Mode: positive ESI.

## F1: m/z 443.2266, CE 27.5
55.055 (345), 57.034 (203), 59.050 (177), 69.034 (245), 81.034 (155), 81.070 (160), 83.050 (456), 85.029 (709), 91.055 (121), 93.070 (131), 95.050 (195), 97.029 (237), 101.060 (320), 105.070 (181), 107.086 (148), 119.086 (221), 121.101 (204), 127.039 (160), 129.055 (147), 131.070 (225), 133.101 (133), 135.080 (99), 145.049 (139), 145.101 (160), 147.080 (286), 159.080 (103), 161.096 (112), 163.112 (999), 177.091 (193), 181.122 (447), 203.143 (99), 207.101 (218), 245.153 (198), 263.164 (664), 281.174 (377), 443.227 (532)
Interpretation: The ion is C22H35O9+.
Fragment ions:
  m/z 55.055 C4H7+
  m/z 57.034 C3H5O+
  m/z 59.050 C3H7O+
  m/z 69.034 C4H5O+
  m/z 81.034 C5H5O+
  m/z 81.070 C6H9+
  m/z 83.050 C5H7O+
  m/z 85.029 C4H5O2+
  m/z 91.055 C7H7+
  m/z 93.070 C7H9+
  m/z 95.050 C6H7O+
  m/z 97.029 C5H5O2+
  m/z 101.060 C5H9O2+
  m/z 105.070 C8H9+
  m/z 107.086 C8H11+
  m/z 119.086 C9H11+
  m/z 121.101 C9H13+
  m/z 127.039 C6H7O3+
  m/z 129.055 C6H9O3+
  m/z 131.070 C6H11O3+
  m/z 133.101 C10H13+
  m/z 135.080 C9H11O+
  m/z 145.049 C6H9O4+
  m/z 145.101 C11H13+
  m/z 147.080 C10H11O+
  m/z 159.080 C11H11O+
  m/z 161.096 C11H13O+
  m/z 163.112 C11H15O+
  m/z 177.091 C11H13O2+
  m/z 181.122 C11H17O2+
  m/z 203.143 C14H19O+
  m/z 207.101 C12H15O3+
  m/z 245.153 C16H21O2+
  m/z 263.164 C16H23O3+
  m/z 281.174 C16H25O4+
  m/z 443.227 C22H35O9+ precursor

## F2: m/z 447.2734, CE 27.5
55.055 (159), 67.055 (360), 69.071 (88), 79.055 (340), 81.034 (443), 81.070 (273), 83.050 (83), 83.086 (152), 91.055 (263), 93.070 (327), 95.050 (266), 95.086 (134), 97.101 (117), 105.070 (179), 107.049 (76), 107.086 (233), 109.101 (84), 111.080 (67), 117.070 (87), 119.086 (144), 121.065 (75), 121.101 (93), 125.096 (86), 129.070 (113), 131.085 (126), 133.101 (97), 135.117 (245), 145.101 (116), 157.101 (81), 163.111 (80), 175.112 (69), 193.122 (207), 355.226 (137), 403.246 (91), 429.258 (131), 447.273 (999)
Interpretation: The ion is C26H39O6+.
Fragment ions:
  m/z 55.055 C4H7+
  m/z 67.055 C5H7+
  m/z 69.071 C5H9+
  m/z 79.055 C6H7+
  m/z 81.034 C5H5O+
  m/z 81.070 C6H9+
  m/z 83.050 C5H7O+
  m/z 83.086 C6H11+
  m/z 91.055 C7H7+
  m/z 93.070 C7H9+
  m/z 95.050 C6H7O+
  m/z 95.086 C7H11+
  m/z 97.101 C7H13+
  m/z 105.070 C8H9+
  m/z 107.049 C7H7O+
  m/z 107.086 C8H11+
  m/z 109.101 C8H13+
  m/z 111.080 C7H11O+
  m/z 117.070 C9H9+
  m/z 119.086 C9H11+
  m/z 121.065 C8H9O+
  m/z 121.101 C9H13+
  m/z 125.096 C8H13O+
  m/z 129.070 C10H9+
  m/z 131.085 C10H11+
  m/z 133.101 C10H13+
  m/z 135.117 C10H15+
  m/z 145.101 C11H13+
  m/z 157.101 C12H13+
  m/z 163.111 C11H15O+
  m/z 175.112 C12H15O+
  m/z 193.122 C12H17O2+
  m/z 355.226 C23H31O3+
  m/z 447.273 C26H39O6+ precursor

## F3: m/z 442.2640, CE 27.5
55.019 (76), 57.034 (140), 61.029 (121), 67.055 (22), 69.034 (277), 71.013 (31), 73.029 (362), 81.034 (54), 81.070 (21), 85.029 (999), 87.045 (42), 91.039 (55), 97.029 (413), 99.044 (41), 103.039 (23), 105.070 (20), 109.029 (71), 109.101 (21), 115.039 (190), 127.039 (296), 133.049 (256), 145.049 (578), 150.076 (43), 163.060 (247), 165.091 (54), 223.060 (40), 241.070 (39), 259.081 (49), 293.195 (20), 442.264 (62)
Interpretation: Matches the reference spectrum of 2-octoxy-6-[[(2S,3R,4S,5R)-3,4,5-trihydroxyoxan-2-yl]oxymethyl]oxane-3,4,5-triol. Formula C19H36O10, ion [M+NH4]+, structure CCCCCCCCOC1OC(COC2OCC(O)C(O)C2O)C(O)C(O)C1O. Stereochemistry is not determined. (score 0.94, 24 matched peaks).
Fragment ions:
  m/z 55.019 C3H3O+
  m/z 57.034 C3H5O+
  m/z 61.029 C2H5O2+
  m/z 69.034 C4H5O+
  m/z 73.029 C3H5O2+
  m/z 81.034 C5H5O+
  m/z 85.029 C4H5O2+
  m/z 87.045 C4H7O2+
  m/z 91.039 C3H7O3+
  m/z 97.029 C5H5O2+
  m/z 99.044 C5H7O2+
  m/z 103.039 C4H7O3+
  m/z 109.029 C6H5O2+
  m/z 115.039 C5H7O3+
  m/z 127.039 C6H7O3+
  m/z 133.049 C5H9O4+
  m/z 145.049 C6H9O4+
  m/z 150.076 C5H12NO4+
  m/z 163.060 C6H11O5+
  m/z 223.060 C11H11O5+
  m/z 241.070 C11H13O6+
  m/z 442.264 C19H40NO10+ precursor

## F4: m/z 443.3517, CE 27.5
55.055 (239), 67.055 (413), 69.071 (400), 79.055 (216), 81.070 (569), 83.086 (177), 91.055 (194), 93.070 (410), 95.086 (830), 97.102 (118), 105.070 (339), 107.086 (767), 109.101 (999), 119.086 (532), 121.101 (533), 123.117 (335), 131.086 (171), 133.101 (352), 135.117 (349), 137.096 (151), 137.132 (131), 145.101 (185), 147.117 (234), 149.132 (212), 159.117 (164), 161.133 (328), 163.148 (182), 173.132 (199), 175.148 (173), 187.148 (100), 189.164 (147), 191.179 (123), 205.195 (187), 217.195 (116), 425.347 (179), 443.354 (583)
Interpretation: Likely formula C29H46O3 ([M+H]+, ion C29H47O3+).
Possible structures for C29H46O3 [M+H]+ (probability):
  C=C(C)C1CCC2(C)CCC3(C)C(CCC4C5(C)C(O)OC(=O)C(C)(C)C5CCC43C)C12: 8%
  CC1(C)CCC23CCC4C5(C)CCC6C(C)(C)C(O)CCC6(C)C5CCC4(OC2=O)C3C1: 3%
  none of these: 89%
Fragment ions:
  m/z 55.055 C4H7+
  m/z 67.055 C5H7+
  m/z 69.071 C5H9+
  m/z 79.055 C6H7+
  m/z 81.070 C6H9+
  m/z 83.086 C6H11+
  m/z 91.055 C7H7+
  m/z 93.070 C7H9+
  m/z 95.086 C7H11+
  m/z 97.102 C7H13+
  m/z 105.070 C8H9+
  m/z 107.086 C8H11+
  m/z 109.101 C8H13+
  m/z 119.086 C9H11+
  m/z 121.101 C9H13+
  m/z 123.117 C9H15+
  m/z 131.086 C10H11+
  m/z 133.101 C10H13+
  m/z 135.117 C10H15+
  m/z 137.096 C9H13O+
  m/z 137.132 C10H17+
  m/z 145.101 C11H13+
  m/z 147.117 C11H15+
  m/z 149.132 C11H17+
  m/z 159.117 C12H15+
  m/z 161.133 C12H17+
  m/z 163.148 C12H19+
  m/z 173.132 C13H17+
  m/z 175.148 C13H19+
  m/z 187.148 C14H19+
  m/z 189.164 C14H21+
  m/z 191.179 C14H23+
  m/z 205.195 C15H25+
  m/z 217.195 C16H25+
  m/z 443.354 C29H47O3+ precursor

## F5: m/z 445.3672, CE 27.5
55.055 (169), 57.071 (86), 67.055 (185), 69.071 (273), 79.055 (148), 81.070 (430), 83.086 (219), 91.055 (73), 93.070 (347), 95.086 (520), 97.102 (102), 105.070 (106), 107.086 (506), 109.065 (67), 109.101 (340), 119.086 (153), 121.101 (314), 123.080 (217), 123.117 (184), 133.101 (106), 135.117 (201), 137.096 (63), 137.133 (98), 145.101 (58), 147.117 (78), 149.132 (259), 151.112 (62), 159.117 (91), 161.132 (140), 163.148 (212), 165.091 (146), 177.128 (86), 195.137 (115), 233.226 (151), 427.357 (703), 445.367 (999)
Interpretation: The ion is C29H49O3+.
Fragment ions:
  m/z 55.055 C4H7+
  m/z 57.071 C4H9+
  m/z 67.055 C5H7+
  m/z 69.071 C5H9+
  m/z 79.055 C6H7+
  m/z 81.070 C6H9+
  m/z 83.086 C6H11+
  m/z 91.055 C7H7+
  m/z 93.070 C7H9+
  m/z 95.086 C7H11+
  m/z 97.102 C7H13+
  m/z 105.070 C8H9+
  m/z 107.086 C8H11+
  m/z 109.065 C7H9O+
  m/z 109.101 C8H13+
  m/z 119.086 C9H11+
  m/z 121.101 C9H13+
  m/z 123.080 C8H11O+
  m/z 123.117 C9H15+
  m/z 133.101 C10H13+
  m/z 135.117 C10H15+
  m/z 137.096 C9H13O+
  m/z 137.133 C10H17+
  m/z 145.101 C11H13+
  m/z 147.117 C11H15+
  m/z 149.132 C11H17+
  m/z 151.112 C10H15O+
  m/z 159.117 C12H15+
  m/z 161.132 C12H17+
  m/z 163.148 C12H19+
  m/z 165.091 C10H13O2+
  m/z 177.128 C12H17O+
  m/z 195.137 C12H19O2+
  m/z 233.226 C17H29+
  m/z 427.357 C29H47O2+
  m/z 445.367 C29H49O3+ precursor

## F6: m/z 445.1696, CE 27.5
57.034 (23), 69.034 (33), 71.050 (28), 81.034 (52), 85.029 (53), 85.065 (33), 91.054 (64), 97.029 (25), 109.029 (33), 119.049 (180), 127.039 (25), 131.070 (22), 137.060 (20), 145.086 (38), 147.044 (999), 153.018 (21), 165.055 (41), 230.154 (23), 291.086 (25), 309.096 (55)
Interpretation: Likely formula C20H28O11 ([M+H]+, ion C20H29O11+).
Possible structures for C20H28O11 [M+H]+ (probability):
  CC(O)(CO)C(O)COC1OC(COC(=O)C=Cc2ccc(O)cc2)C(O)C(O)C1O (in silico): 15%
  none of these: 85%
Fragment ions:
  m/z 81.034 C5H5O+
  m/z 85.029 C4H5O2+
  m/z 91.054 C7H7+
  m/z 119.049 C8H7O+
  m/z 147.044 C9H7O2+
  m/z 165.055 C9H9O3+
  m/z 309.096 C15H17O7+

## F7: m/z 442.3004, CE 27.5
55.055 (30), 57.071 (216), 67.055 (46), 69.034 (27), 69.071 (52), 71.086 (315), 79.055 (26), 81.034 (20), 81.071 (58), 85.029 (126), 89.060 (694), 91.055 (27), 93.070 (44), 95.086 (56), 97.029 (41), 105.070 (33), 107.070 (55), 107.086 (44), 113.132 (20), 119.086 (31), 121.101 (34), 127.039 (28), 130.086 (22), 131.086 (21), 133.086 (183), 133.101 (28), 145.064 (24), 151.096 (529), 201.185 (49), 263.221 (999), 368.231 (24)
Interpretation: Likely formula C20H40O9 ([M+NH4]+, ion C20H44NO9+).
Possible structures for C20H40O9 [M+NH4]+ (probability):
  CCCCCCCCOCCOCCOCCOC1OC(CO)C(O)C(O)C1O (in silico): 19%
  none of these: 81%
Fragment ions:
  m/z 57.071 C4H9+
  m/z 67.055 C5H7+
  m/z 69.071 C5H9+
  m/z 71.086 C5H11+
  m/z 81.071 C6H9+
  m/z 85.029 C4H5O2+
  m/z 89.060 C4H9O2+
  m/z 93.070 C7H9+
  m/z 95.086 C7H11+
  m/z 97.029 C5H5O2+
  m/z 107.070 C4H11O3+
  m/z 107.086 C8H11+
  m/z 133.086 C6H13O3+
  m/z 151.096 C6H15O4+
  m/z 201.185 C12H25O2+
  m/z 263.221 C14H31O4+

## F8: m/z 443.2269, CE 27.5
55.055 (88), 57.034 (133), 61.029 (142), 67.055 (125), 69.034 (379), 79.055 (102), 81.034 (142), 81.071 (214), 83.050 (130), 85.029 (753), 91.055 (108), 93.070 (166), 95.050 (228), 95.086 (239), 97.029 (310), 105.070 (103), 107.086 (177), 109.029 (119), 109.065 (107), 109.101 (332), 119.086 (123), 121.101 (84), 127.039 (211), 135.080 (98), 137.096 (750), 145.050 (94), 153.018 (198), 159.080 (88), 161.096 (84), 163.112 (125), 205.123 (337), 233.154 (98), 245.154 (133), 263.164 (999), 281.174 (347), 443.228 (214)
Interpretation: The ion is C22H35O9+.
Fragment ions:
  m/z 55.055 C4H7+
  m/z 57.034 C3H5O+
  m/z 61.029 C2H5O2+
  m/z 67.055 C5H7+
  m/z 69.034 C4H5O+
  m/z 79.055 C6H7+
  m/z 81.034 C5H5O+
  m/z 81.071 C6H9+
  m/z 83.050 C5H7O+
  m/z 85.029 C4H5O2+
  m/z 91.055 C7H7+
  m/z 93.070 C7H9+
  m/z 95.050 C6H7O+
  m/z 95.086 C7H11+
  m/z 97.029 C5H5O2+
  m/z 105.070 C8H9+
  m/z 107.086 C8H11+
  m/z 109.029 C6H5O2+
  m/z 109.065 C7H9O+
  m/z 109.101 C8H13+
  m/z 119.086 C9H11+
  m/z 121.101 C9H13+
  m/z 127.039 C6H7O3+
  m/z 135.080 C9H11O+
  m/z 137.096 C9H13O+
  m/z 145.050 C6H9O4+
  m/z 153.018 C7H5O4+
  m/z 159.080 C11H11O+
  m/z 161.096 C11H13O+
  m/z 163.112 C11H15O+
  m/z 205.123 C13H17O2+
  m/z 233.154 C15H21O2+
  m/z 245.154 C16H21O2+
  m/z 263.164 C16H23O3+
  m/z 281.174 C16H25O4+
  m/z 443.228 C22H35O9+ precursor

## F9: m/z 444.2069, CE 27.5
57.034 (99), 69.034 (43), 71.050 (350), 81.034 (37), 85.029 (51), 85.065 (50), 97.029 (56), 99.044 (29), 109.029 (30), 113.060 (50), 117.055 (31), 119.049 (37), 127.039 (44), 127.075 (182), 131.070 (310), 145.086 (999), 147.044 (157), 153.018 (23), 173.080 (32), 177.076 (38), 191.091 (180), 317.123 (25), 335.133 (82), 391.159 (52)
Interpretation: Likely formula C17H30O12 ([M+NH4]+, ion C17H34NO12+).
Fragment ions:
  m/z 57.034 C3H5O+
  m/z 69.034 C4H5O+
  m/z 71.050 C4H7O+
  m/z 85.029 C4H5O2+
  m/z 85.065 C5H9O+
  m/z 97.029 C5H5O2+
  m/z 113.060 C6H9O2+
  m/z 127.039 C6H7O3+
  m/z 127.075 C7H11O2+
  m/z 131.070 C6H11O3+
  m/z 145.086 C7H13O3+
  m/z 147.044 C9H7O2+
  m/z 191.091 C8H15O5+
  m/z 391.159 C17H27O10+

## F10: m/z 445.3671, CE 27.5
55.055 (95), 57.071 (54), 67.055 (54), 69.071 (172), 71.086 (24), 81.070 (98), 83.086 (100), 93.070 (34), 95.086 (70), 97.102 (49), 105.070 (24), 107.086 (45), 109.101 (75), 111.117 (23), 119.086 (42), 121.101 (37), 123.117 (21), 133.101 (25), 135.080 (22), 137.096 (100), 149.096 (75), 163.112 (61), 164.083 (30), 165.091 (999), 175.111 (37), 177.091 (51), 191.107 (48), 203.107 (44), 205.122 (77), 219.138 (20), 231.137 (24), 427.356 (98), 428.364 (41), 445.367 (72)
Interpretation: The ion is C29H49O3+.
Fragment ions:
  m/z 55.055 C4H7+
  m/z 57.071 C4H9+
  m/z 67.055 C5H7+
  m/z 69.071 C5H9+
  m/z 81.070 C6H9+
  m/z 83.086 C6H11+
  m/z 95.086 C7H11+
  m/z 97.102 C7H13+
  m/z 107.086 C8H11+
  m/z 109.101 C8H13+
  m/z 119.086 C9H11+
  m/z 137.096 C9H13O+
  m/z 149.096 C10H13O+
  m/z 163.112 C11H15O+
  m/z 165.091 C10H13O2+
  m/z 177.091 C11H13O2+
  m/z 191.107 C12H15O2+
  m/z 203.107 C13H15O2+
  m/z 205.122 C13H17O2+
  m/z 445.367 C29H49O3+ precursor

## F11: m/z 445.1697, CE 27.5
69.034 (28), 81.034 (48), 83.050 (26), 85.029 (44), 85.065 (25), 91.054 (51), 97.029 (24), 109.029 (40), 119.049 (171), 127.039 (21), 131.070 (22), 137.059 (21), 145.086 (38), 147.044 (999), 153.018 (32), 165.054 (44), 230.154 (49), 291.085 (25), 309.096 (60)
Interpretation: Likely formula C20H28O11 ([M+H]+, ion C20H29O11+).
Possible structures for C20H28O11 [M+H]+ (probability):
  CC(O)(CO)C(O)COC1OC(COC(=O)C=Cc2ccc(O)cc2)C(O)C(O)C1O (in silico): 15%
  none of these: 85%
Fragment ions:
  m/z 81.034 C5H5O+
  m/z 85.029 C4H5O2+
  m/z 91.054 C7H7+
  m/z 109.029 C6H5O2+
  m/z 119.049 C8H7O+
  m/z 147.044 C9H7O2+
  m/z 165.054 C9H9O3+
  m/z 309.096 C15H17O7+

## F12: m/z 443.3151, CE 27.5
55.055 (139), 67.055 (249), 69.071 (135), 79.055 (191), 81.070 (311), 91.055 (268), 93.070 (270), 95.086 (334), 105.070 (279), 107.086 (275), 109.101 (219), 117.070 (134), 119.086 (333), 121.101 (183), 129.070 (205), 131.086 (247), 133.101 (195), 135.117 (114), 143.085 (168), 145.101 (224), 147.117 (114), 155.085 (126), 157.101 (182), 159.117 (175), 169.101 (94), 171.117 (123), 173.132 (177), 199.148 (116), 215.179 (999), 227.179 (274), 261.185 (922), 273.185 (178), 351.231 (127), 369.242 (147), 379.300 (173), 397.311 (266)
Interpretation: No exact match. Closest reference: Bufalin, CC12CCC(O)CC1CCC1C2CCC2(C)C(c3ccc(=O)oc3)CCC12O ([M+H]+ 387.2530), shifted by +56.0626 (+C4H8). Ion C28H43O4+, neutral C28H42O4. The link is tentative. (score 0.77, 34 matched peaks).
Fragment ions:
  m/z 67.055 C5H7+
  m/z 79.055 C6H7+
  m/z 81.070 C6H9+
  m/z 91.055 C7H7+
  m/z 93.070 C7H9+
  m/z 95.086 C7H11+
  m/z 105.070 C8H9+
  m/z 107.086 C8H11+
  m/z 109.101 C8H13+
  m/z 117.070 C9H9+
  m/z 119.086 C9H11+
  m/z 121.101 C9H13+
  m/z 129.070 C10H9+
  m/z 131.086 C10H11+
  m/z 133.101 C10H13+
  m/z 135.117 C10H15+
  m/z 143.085 C11H11+
  m/z 145.101 C11H13+
  m/z 147.117 C11H15+
  m/z 155.085 C12H11+
  m/z 157.101 C12H13+
  m/z 159.117 C12H15+
  m/z 169.101 C13H13+
  m/z 171.117 C13H15+
  m/z 173.132 C13H17+
  m/z 199.148 C15H19+
  m/z 215.179 C16H23+
  m/z 227.179 C17H23+
  m/z 369.242 C24H33O3+

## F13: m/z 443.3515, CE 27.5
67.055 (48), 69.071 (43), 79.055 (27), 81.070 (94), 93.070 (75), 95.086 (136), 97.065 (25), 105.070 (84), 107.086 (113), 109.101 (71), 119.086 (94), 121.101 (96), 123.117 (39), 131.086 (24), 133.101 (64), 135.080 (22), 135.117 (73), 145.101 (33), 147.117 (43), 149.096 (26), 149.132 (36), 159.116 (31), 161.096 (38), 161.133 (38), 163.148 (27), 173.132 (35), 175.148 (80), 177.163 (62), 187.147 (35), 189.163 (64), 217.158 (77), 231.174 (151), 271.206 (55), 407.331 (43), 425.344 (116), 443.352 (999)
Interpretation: Likely formula C29H46O3 ([M+H]+, ion C29H47O3+).
Fragment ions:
  m/z 67.055 C5H7+
  m/z 69.071 C5H9+
  m/z 79.055 C6H7+
  m/z 81.070 C6H9+
  m/z 93.070 C7H9+
  m/z 95.086 C7H11+
  m/z 97.065 C6H9O+
  m/z 105.070 C8H9+
  m/z 107.086 C8H11+
  m/z 109.101 C8H13+
  m/z 119.086 C9H11+
  m/z 121.101 C9H13+
  m/z 123.117 C9H15+
  m/z 131.086 C10H11+
  m/z 133.101 C10H13+
  m/z 135.080 C9H11O+
  m/z 135.117 C10H15+
  m/z 145.101 C11H13+
  m/z 147.117 C11H15+
  m/z 149.096 C10H13O+
  m/z 149.132 C11H17+
  m/z 159.116 C12H15+
  m/z 161.096 C11H13O+
  m/z 161.133 C12H17+
  m/z 163.148 C12H19+
  m/z 173.132 C13H17+
  m/z 175.148 C13H19+
  m/z 177.163 C13H21+
  m/z 187.147 C14H19+
  m/z 189.163 C14H21+
  m/z 217.158 C15H21O+
  m/z 231.174 C16H23O+
  m/z 271.206 C19H27O+
  m/z 407.331 C29H43O+
  m/z 443.352 C29H47O3+ precursor

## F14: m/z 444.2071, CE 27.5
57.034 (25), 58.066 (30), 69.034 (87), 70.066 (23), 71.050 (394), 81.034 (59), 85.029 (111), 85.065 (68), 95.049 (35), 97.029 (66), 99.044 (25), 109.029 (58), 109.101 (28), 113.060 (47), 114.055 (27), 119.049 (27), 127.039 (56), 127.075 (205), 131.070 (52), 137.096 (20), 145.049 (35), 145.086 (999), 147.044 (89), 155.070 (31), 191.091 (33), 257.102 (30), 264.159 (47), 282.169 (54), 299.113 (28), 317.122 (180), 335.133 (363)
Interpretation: Likely formula C17H30O12 ([M+NH4]+, ion C17H34NO12+).
Fragment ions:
  m/z 69.034 C4H5O+
  m/z 71.050 C4H7O+
  m/z 81.034 C5H5O+
  m/z 85.029 C4H5O2+
  m/z 85.065 C5H9O+
  m/z 97.029 C5H5O2+
  m/z 109.029 C6H5O2+
  m/z 113.060 C6H9O2+
  m/z 127.039 C6H7O3+
  m/z 127.075 C7H11O2+
  m/z 131.070 C6H11O3+
  m/z 145.086 C7H13O3+
  m/z 147.044 C9H7O2+
  m/z 264.159 C15H22NO3+
  m/z 317.122 C14H21O8+
  m/z 335.133 C14H23O9+

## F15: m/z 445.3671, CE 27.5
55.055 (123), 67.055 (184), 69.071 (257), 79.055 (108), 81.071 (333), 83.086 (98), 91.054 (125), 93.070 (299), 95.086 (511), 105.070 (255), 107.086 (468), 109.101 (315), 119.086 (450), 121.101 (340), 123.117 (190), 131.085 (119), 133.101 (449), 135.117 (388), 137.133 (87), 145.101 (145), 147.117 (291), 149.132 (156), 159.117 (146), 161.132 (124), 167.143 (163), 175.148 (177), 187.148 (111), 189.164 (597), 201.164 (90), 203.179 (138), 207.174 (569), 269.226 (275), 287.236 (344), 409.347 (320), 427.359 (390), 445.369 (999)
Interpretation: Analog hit: Protopanaxatriol | CC(C)=CCCC(C)(O)C1CCC2(C)C1C(O)CC1C3(C)CCC(O)C(C)(C)C3C(O)CC12C | [M+H-H2O]+ | delta -14.0157 | -CH2. Ion formula C29H49O3+. The scaffold is a hypothesis.
Fragment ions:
  m/z 55.055 C4H7+
  m/z 67.055 C5H7+
  m/z 69.071 C5H9+
  m/z 79.055 C6H7+
  m/z 81.071 C6H9+
  m/z 83.086 C6H11+
  m/z 91.054 C7H7+
  m/z 93.070 C7H9+
  m/z 95.086 C7H11+
  m/z 105.070 C8H9+
  m/z 107.086 C8H11+
  m/z 109.101 C8H13+
  m/z 119.086 C9H11+
  m/z 121.101 C9H13+
  m/z 123.117 C9H15+
  m/z 131.085 C10H11+
  m/z 133.101 C10H13+
  m/z 135.117 C10H15+
  m/z 137.133 C10H17+
  m/z 145.101 C11H13+
  m/z 147.117 C11H15+
  m/z 149.132 C11H17+
  m/z 159.117 C12H15+
  m/z 161.132 C12H17+
  m/z 175.148 C13H19+
  m/z 187.148 C14H19+
  m/z 189.164 C14H21+
  m/z 201.164 C15H21+
  m/z 203.179 C15H23+
  m/z 207.174 C14H23O+
  m/z 409.347 C29H45O+
  m/z 445.369 C29H49O3+ precursor

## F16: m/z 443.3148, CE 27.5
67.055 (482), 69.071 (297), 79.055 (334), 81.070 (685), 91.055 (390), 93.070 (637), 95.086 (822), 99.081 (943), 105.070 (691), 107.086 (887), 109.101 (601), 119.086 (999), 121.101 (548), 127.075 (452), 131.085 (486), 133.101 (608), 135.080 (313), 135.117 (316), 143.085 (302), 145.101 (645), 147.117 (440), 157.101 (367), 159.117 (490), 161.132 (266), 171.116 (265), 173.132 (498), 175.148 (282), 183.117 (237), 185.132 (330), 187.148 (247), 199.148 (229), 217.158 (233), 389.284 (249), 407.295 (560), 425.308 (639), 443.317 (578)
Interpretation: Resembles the [M+H]+ spectrum of Bufalin (CC12CCC(O)CC1CCC1C2CCC2(C)C(c3ccc(=O)oc3)CCC12O, m/z 387.2530); the precursor differs by +C4H8. Formula C28H42O4, [M+H]+. Treat the relationship as a lead only. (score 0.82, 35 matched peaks).
Fragment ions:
  m/z 67.055 C5H7+
  m/z 79.055 C6H7+
  m/z 81.070 C6H9+
  m/z 91.055 C7H7+
  m/z 93.070 C7H9+
  m/z 95.086 C7H11+
  m/z 105.070 C8H9+
  m/z 107.086 C8H11+
  m/z 109.101 C8H13+
  m/z 119.086 C9H11+
  m/z 121.101 C9H13+
  m/z 131.085 C10H11+
  m/z 133.101 C10H13+
  m/z 135.117 C10H15+
  m/z 143.085 C11H11+
  m/z 145.101 C11H13+
  m/z 147.117 C11H15+
  m/z 157.101 C12H13+
  m/z 159.117 C12H15+
  m/z 161.132 C12H17+
  m/z 171.116 C13H15+
  m/z 173.132 C13H17+
  m/z 175.148 C13H19+
  m/z 183.117 C14H15+
  m/z 185.132 C14H17+
  m/z 187.148 C14H19+
  m/z 199.148 C15H19+
  m/z 217.158 C15H21O+
  m/z 407.295 C28H39O2+
  m/z 443.317 C28H43O4+ precursor

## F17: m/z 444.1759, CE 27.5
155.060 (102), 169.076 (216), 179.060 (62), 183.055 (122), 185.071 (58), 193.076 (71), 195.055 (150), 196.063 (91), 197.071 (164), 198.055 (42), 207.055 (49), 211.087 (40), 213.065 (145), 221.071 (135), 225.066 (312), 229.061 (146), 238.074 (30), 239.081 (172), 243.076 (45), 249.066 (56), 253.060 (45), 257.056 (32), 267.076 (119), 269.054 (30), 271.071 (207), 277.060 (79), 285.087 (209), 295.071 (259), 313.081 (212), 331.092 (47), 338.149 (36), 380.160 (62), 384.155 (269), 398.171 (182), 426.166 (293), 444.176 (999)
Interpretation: Likely formula C22H25N3O7 ([M+H]+, ion C22H26N3O7+).
Fragment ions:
  m/z 155.060 C10H7N2+
  m/z 169.076 C11H9N2+
  m/z 179.060 C12H7N2+
  m/z 183.055 C11H7N2O+
  m/z 185.071 C11H9N2O+
  m/z 193.076 C13H9N2+
  m/z 195.055 C12H7N2O+
  m/z 196.063 C12H8N2O+•
  m/z 197.071 C12H9N2O+
  m/z 198.055 C12H8NO2+
  m/z 207.055 C13H7N2O+
  m/z 211.087 C13H11N2O+
  m/z 213.065 C12H9N2O2+
  m/z 221.071 C14H9N2O+
  m/z 225.066 C13H9N2O2+
  m/z 229.061 C12H9N2O3+
  m/z 239.081 C14H11N2O2+
  m/z 249.066 C15H9N2O2+
  m/z 257.056 C13H9N2O4+
  m/z 267.076 C15H11N2O3+
  m/z 271.071 C14H11N2O4+
  m/z 285.087 C15H13N2O4+
  m/z 295.071 C16H11N2O4+
  m/z 313.081 C16H13N2O5+
  m/z 331.092 C16H15N2O6+
  m/z 338.149 C19H20N3O3+
  m/z 380.160 C21H22N3O4+
  m/z 384.155 C20H22N3O5+
  m/z 398.171 C21H24N3O5+
  m/z 426.166 C22H24N3O6+
  m/z 444.176 C22H26N3O7+ precursor

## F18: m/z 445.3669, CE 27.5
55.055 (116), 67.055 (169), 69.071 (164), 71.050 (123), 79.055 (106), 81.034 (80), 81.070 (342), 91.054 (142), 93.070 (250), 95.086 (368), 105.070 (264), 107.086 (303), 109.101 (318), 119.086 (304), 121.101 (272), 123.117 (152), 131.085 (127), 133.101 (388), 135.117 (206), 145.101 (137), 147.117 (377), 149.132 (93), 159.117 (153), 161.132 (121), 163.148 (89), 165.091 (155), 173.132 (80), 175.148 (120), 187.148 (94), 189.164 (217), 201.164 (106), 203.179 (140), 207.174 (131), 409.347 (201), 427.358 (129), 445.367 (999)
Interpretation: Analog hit: Protopanaxadiol | CC(C)=CCCC(C)(O)C1CCC2(C)C1C(O)CC1C3(C)CCC(O)C(C)(C)C3CCC12C | [M+H-H2O]+ | delta +1.9793 | +O -CH2. Ion formula C29H49O3+. Treat the relationship as a lead only.
Fragment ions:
  m/z 55.055 C4H7+
  m/z 67.055 C5H7+
  m/z 69.071 C5H9+
  m/z 71.050 C4H7O+
  m/z 79.055 C6H7+
  m/z 81.034 C5H5O+
  m/z 81.070 C6H9+
  m/z 91.054 C7H7+
  m/z 93.070 C7H9+
  m/z 95.086 C7H11+
  m/z 105.070 C8H9+
  m/z 107.086 C8H11+
  m/z 109.101 C8H13+
  m/z 119.086 C9H11+
  m/z 121.101 C9H13+
  m/z 123.117 C9H15+
  m/z 131.085 C10H11+
  m/z 133.101 C10H13+
  m/z 135.117 C10H15+
  m/z 145.101 C11H13+
  m/z 147.117 C11H15+
  m/z 149.132 C11H17+
  m/z 159.117 C12H15+
  m/z 161.132 C12H17+
  m/z 163.148 C12H19+
  m/z 173.132 C13H17+
  m/z 175.148 C13H19+
  m/z 187.148 C14H19+
  m/z 189.164 C14H21+
  m/z 201.164 C15H21+
  m/z 203.179 C15H23+
  m/z 207.174 C14H23O+
  m/z 445.367 C29H49O3+ precursor

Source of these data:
Source given for the study: Quercus aliena var. acutiserrata
Acquired on: Q Exactive
Project: Reference metabolome of Quercus aliena var. acutiserrata, several tissues, redundant spectra removed
